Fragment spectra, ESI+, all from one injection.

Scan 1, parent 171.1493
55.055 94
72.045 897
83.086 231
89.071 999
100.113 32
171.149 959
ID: Ion C9H19N2O+, likely [M+H]+ of C9H18N2O; structure open. RT 355 s.
Assigned peaks: 171.149: precursor | 89.071: C3H9N2O+ loss of C6H10 | 83.086: C6H11+ loss of C3H8N2O | 72.045: C3H6NO+ loss of C6H13N | 55.055: C4H7+
Chance of each structure for C9H18N2O [M+H]+: 3-Cyclohexyl-1,1-dimethylurea, CN(C)C(=O)NC1CCCCC1 (28%) | other (72%)

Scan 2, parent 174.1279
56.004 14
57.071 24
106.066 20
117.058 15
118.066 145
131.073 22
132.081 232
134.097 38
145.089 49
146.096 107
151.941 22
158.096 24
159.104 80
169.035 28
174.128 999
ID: Composition C12H16N+; not identified further. RT 358 s.
Assigned peaks: 174.128: precursor | 159.104: C11H13N+• | 158.096: C11H12N+ loss of CH4 | 146.096: C10H12N+ loss of C2H4 | 145.089: C10H11N+• | 134.097: C9H12N+ loss of C3H4 | 132.081: C9H10N+ loss of C3H6 | 118.066: C8H8N+ loss of C4H8 | 106.066: C7H8N+ loss of C5H8 | 57.071: C4H9+

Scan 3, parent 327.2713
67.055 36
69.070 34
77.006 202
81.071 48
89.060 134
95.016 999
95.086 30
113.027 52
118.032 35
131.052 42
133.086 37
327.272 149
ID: No confident match or formula. RT 359 s.

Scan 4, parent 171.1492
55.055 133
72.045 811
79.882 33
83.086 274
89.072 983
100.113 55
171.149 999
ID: Ion C9H19N2O+, likely [M+H]+ of C9H18N2O; structure open. RT 365 s.
Assigned peaks: 171.149: precursor | 100.113: C6H14N+ loss of C3H5NO | 89.072: C3H9N2O+ loss of C6H10 | 83.086: C6H11+ loss of C3H8N2O | 72.045: C3H6NO+ loss of C6H13N | 55.055: C4H7+
Chance of each structure for C9H18N2O [M+H]+: 3-Cyclohexyl-1,1-dimethylurea, CN(C)C(=O)NC1CCCCC1 (28%) | other (72%)

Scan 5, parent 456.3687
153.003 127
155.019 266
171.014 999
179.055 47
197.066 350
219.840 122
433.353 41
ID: Unassigned. RT 376 s.

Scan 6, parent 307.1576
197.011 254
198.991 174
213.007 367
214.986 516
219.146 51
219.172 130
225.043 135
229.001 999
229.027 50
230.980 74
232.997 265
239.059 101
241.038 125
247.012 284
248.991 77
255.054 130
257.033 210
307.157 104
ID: No confident match or formula. RT 377 s.

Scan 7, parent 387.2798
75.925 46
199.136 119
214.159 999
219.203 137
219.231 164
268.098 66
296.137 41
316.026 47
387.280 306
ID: Ion C27H35N2+, likely [M+H]+ of C27H34N2; structure open. RT 380 s.
Assigned peaks: 387.280: precursor | 214.159: C15H20N+ | 199.136: C14H17N+•
Chance of each structure for C27H34N2 [M+H]+: CC1=CC(C)(C)Nc2ccc(C(C)(C)c3ccc4c(c3)C(C)=CC(C)(C)N4)cc21 (42%) | CC1=CC(C)(C)Nc2cc(C(C)(C)c3ccc4c(c3)NC(C)(C)C=C4C)ccc21 (5%) | other (53%)

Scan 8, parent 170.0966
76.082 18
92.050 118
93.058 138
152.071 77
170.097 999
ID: Composition C12H12N+; not identified further. RT 381 s.
Assigned peaks: 170.097: precursor | 93.058: C6H7N+• | 92.050: C6H6N+ loss of C6H6

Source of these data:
Acquired on: Q Exactive HF
Run type: pooled QC
Method: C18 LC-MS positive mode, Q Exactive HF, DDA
Title: Botrytis-Bacillus - Interaction
